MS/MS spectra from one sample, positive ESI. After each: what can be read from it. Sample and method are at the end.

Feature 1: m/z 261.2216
[261.2215,999] C18H29O+ (precursor)
[243.2108,471] C18H27+ (H2O lost)
[237.9086,204]
[163.1481,336] C12H19+ (C6H10O lost)
[161.1327,138] C12H17+
[149.1326,296] C11H17+
[135.1170,247] C10H15+
[121.1013,321]
[109.1015,125] C8H13+
[107.0855,180] C8H11+
[95.0856,229] C7H11+
[93.0701,284] C7H9+
[81.0702,240] C6H9+
[79.0545,173] C6H7+
Interpretation: Composition C18H29O+; not identified further. Likely class: Fatty Acyls. Retention 358 s.

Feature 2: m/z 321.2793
[321.2782,221] C21H37O2+ (precursor)
[135.1168,225] C10H15+
[123.1172,224] C9H15+
[121.1012,363]
[113.0598,232]
[109.1014,503] C8H13+
[107.0857,249] C8H11+
[95.0857,952] C7H11+
[93.0701,303] C7H9+
[91.0543,179] C7H7+
[87.0443,258]
[83.0858,168] C6H11+
[81.0702,999] C6H9+
[79.0545,244] C6H7+
Interpretation: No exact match. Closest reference: FA 20:2 ([M+H]+ 309.2788), shifted by +12.0000 (+C). So [M+H]+ of C21H36O2. The scaffold is a hypothesis. Retention 357 s.

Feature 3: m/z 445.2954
[445.2940,543] C27H41O5+ (precursor)
[427.2844,999] C27H39O4+ (H2O lost)
[409.2740,560] C27H37O3+ (2 H2O lost)
[391.2638,180] C27H35O2+ (3 H2O lost)
[331.2261,184] C21H31O3+
[227.1444,172]
[181.1224,139] C11H17O2+
[173.0961,140] C12H13O+
[165.1274,164] C11H17O+
[125.0963,244] C8H13O+
[121.0649,172] C8H9O+
[109.0650,228] C7H9O+
[105.0701,147] C8H9+
[95.0857,255] C7H11+
Interpretation: Likely formula C27H40O5 ([M+H]+, ion C27H41O5+). Retention 355 s.
Candidates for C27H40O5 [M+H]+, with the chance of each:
CC1CCC2(OC1)OC1CC3C4CCC5=CC(O)C(O)CC5(C)C4CC(=O)C3(C)C1C2C 0.19
CC1CCC2(OC1)OC1CC3C4CCC5CC(O)(O)CCC5(C)C4=CC(=O)C3(C)C1C2C 0.05
other 0.76

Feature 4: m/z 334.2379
[334.2381,999] C20H32NO3+ (precursor)
[163.0753,20]
[123.0442,184] C7H7O2+
[112.0758,24]
[86.0966,784] C5H12N+
Interpretation: Likely formula C20H31NO3 ([M+H]+, ion C20H32NO3+). Likely class: Piperidines. Retention 354 s.
Candidates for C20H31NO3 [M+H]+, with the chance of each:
O=C(CCCCCCCCc1ccc(O)c(O)c1)N1CCCCC1 (in silico) 0.22
other 0.78

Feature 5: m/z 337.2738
[337.2736,999] C21H37O3+ (precursor)
[133.1011,105] C10H13+
[123.1169,84] C9H15+
[119.0854,82] C9H11+
[109.1013,249] C8H13+
[107.0855,134] C8H11+
[105.0701,120] C8H9+
[97.1014,125] C7H13+
[95.0857,523] C7H11+
[93.0700,207] C7H9+
[91.0544,135] C7H7+
[83.0858,246] C6H11+
[81.0701,761] C6H9+
[79.0545,201] C6H7+
Interpretation: Composition C21H37O3+; not identified further. Retention 354 s.

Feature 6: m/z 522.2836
[337.2740,999] C21H37O3+
[147.1167,31]
[119.0855,31]
[109.1012,54] C8H13+
[107.0859,42] C8H11+
[98.9842,34]
[97.1014,54] C7H13+
[95.0857,204] C7H11+
[93.0699,70] C7H9+
[91.0545,31]
[88.0394,51] C3H6NO2+
[83.0858,82] C6H11+
[81.0701,222] C6H9+
[79.0546,47] C6H7+
Interpretation: Composition C24H45NO9P+; not identified further. Likely class: Glycerophospholipids. Retention 363 s.

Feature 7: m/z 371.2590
[371.2591,432] C24H35O3+ (precursor)
[353.2476,214] C24H33O2+ (H2O lost)
[335.2372,99] C24H31O+ (2 H2O lost)
[325.2532,969] C23H33O+ (CH2O2 lost)
[307.2424,159] C23H31+ (CH2O2 + H2O lost)
[213.1643,140] C16H21+
[199.1481,188] C15H19+
[161.1324,118] C12H17+
[159.1168,95] C12H15+
[147.1170,999] C11H15+
[145.1014,428] C11H13+
[119.0857,124] C9H11+
[107.0857,107] C8H11+
[105.0700,202] C8H9+
Interpretation: Composition C24H35O3+; not identified further. Likely class: Steroids and steroid derivatives. Retention 364 s.

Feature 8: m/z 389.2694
[371.2583,590] C24H35O3+ (H2O lost)
[353.2481,296] C24H33O2+ (2 H2O lost)
[325.2531,999] C23H33O+ (CH2O2 + H2O lost)
[307.2426,108] C23H31+ (CH6O4 lost)
[213.1640,116] C16H21+
[199.1479,97] C15H19+
[161.1327,120] C12H17+
[159.1169,113] C12H15+
[157.1018,85] C12H13+
[147.1169,691] C11H15+
[145.1011,300] C11H13+
[133.1012,127] C10H13+
[105.0698,156] C8H9+
[91.0544,87] C7H7+
Interpretation: Composition C24H37O4+; not identified further. Likely class: Steroids and steroid derivatives. Retention 364 s.

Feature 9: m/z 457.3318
[457.3295,169] C29H45O4+ (precursor)
[203.1797,150] C15H23+
[189.1643,54] C14H21+
[187.1491,67] C14H19+
[165.0912,999] C10H13O2+
[163.1484,69] C12H19+
[149.1330,61] C11H17+
[137.0964,101] C9H13O+
[121.1015,74]
[119.0857,113] C9H11+
[109.1013,65] C8H13+
[107.0856,73] C8H11+
[95.0855,81] C7H11+
[81.0704,60] C6H9+
Interpretation: Tentative composition C29H45O4+. Retention 353 s.

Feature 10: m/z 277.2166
[277.2166,999] C18H29O2+ (precursor)
[149.1321,214] C11H17+
[147.1168,135] C11H15+
[135.1171,283] C10H15+
[121.1012,217]
[119.0856,173] C9H11+
[109.1013,150] C8H13+
[107.0856,498] C8H11+
[105.0700,170] C8H9+
[95.0856,254] C7H11+
[93.0700,517] C7H9+
[91.0542,170] C7H7+
[81.0702,450] C6H9+
[79.0546,327] C6H7+
Interpretation: Composition C18H29O2+; not identified further. Retention 358 s.

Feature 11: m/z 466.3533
[431.3149,171] C27H43O4+ (H2O + NH3 lost)
[413.3049,313] C27H41O3+ (2 H2O + NH3 lost)
[395.2950,999] C27H39O2+ (H9NO3 lost)
[377.2825,356]
[313.2173,151]
[287.2014,167]
[251.1785,158]
[225.1638,126] C17H21+
[197.1326,105] C15H17+
[169.1010,188] C13H13+
[157.1013,108] C12H13+
[145.1013,326] C11H13+
[143.0854,196] C11H11+
[95.0855,117] C7H11+
Interpretation: Likely formula C27H44O5 ([M+NH4]+, ion C27H48NO5+). Likely class: Steroids and steroid derivatives. Retention 358 s.
Candidates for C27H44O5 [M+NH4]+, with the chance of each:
3alpha,12alpha-Dihydroxy-7-oxo-5beta-cholestan-26-oic acid, CC(CCCC(C)C1CCC2C3C(=O)CC4CC(O)CCC4(C)C3CC(O)C12C)C(=O)O 0.15
CC1(C)CCC(C(C)(O)C2CCC3(O)C4=CCC5CC(O)C(O)CC5(C)C4CCC23C)O1 0.04
other 0.81

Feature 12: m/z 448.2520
[448.2527,579] C25H38NO4S+ (precursor)
[402.2499,230]
[388.2327,238]
[192.0327,149] C6H10NO4S+
[132.0115,999] C4H6NO2S+
[119.0858,276] C9H11+
[116.0707,266] C5H10NO2+
[107.0859,135] C8H11+
[105.0700,161] C8H9+
[93.0699,204] C7H9+
[91.0543,259] C7H7+
[86.0060,316] C3H4NS+
[81.0700,198] C6H9+
[79.0545,180] C6H7+
Interpretation: Formula C25H37NO4S ([M+H]+), rings plus double bonds: 8. No structure assigned. Retention 355 s.

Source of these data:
The study covers: Homo sapiens, Solanum lycopersicum
Mass spectrometer: Q Exactive
Material: mixture of extracts
Method: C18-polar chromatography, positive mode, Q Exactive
Group: mixture percent fecal 1_fecal 2_tomato_serum: 50_0_50_0
Extract: 70/30 methanol/water, SPE
Title: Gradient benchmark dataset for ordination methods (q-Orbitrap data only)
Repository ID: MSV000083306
